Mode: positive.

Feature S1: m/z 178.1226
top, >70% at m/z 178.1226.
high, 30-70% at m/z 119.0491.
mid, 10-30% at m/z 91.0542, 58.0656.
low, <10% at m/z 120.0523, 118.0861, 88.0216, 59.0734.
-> Composition C11H16NO+; not identified further. Likely class: Benzene and substituted derivatives. Confidence 1.00. RT = 190 s.
Chance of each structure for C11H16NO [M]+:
- (3-formylphenyl)methyl-trimethylazanium, C[N+](C)(C)Cc1cccc(C=O)c1 0.34
- (2-formylphenyl)methyl-trimethylazanium, C[N+](C)(C)Cc1ccccc1C=O 0.27
- trimethyl(phenacyl)azanium, C[N+](C)(C)CC(=O)c1ccccc1 0.16
- (4-formylphenyl)methyl-trimethylazanium, C[N+](C)(C)Cc1ccc(C=O)cc1 0.04
- something else 0.19
Peak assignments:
- 178.1226 = C11H16NO+ (precursor)
- 119.0491 = C8H7O+
- 91.0542 = C7H7+
- 58.0656 = C3H8N+

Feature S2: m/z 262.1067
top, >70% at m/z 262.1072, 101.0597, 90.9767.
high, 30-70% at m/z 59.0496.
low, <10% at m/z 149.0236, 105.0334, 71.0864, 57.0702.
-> Composition C14H16NO4+; not identified further. Possibly formed in the source. Confidence 0.97. RT = 186 s.
Peak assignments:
- 262.1072 = C14H16NO4+ (precursor)
- 149.0236 = C8H5O3+
- 105.0334 = C7H5O+
- 101.0597 = C5H9O2+
- 59.0496 = C3H7O+
- 57.0702 = C4H9+

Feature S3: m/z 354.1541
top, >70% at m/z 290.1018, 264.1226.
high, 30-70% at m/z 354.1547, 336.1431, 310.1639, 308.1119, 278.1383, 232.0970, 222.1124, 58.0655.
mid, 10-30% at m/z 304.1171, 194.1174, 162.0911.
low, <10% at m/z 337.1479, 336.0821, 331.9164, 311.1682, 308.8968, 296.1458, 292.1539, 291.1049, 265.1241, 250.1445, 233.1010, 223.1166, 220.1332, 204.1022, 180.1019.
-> Likely formula C17H23NO7 ([M+H]+, ion C17H24NO7+). Confidence 0.85. RT = 199 s.
Peak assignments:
- 354.1547 = C17H24NO7+ (precursor)
- 336.1431 = C17H22NO6+
- 310.1639 = C16H24NO5+
- 308.1119 = C15H18NO6+
- 304.1171 = C16H18NO5+
- 292.1539 = C16H22NO4+
- 290.1018 = C15H16NO5+
- 278.1383 = C15H20NO4+
- 264.1226 = C14H18NO4+
- 232.0970 = C13H14NO3+
- 222.1124 = C12H16NO3+
- 220.1332 = C13H18NO2+
- 204.1022 = C12H14NO2+
- 194.1174 = C11H16NO2+
- 180.1019 = C10H14NO2+
- 162.0911 = C10H12NO+
- 58.0655 = C3H8N+

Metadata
Mass spectrometer: Q Exactive
This injection: material: standard mix; method: C18 RP UHPLC positive, Q Exactive; run type: standard
Dataset: Neurogerm Core buffer-stored samples.
MassIVE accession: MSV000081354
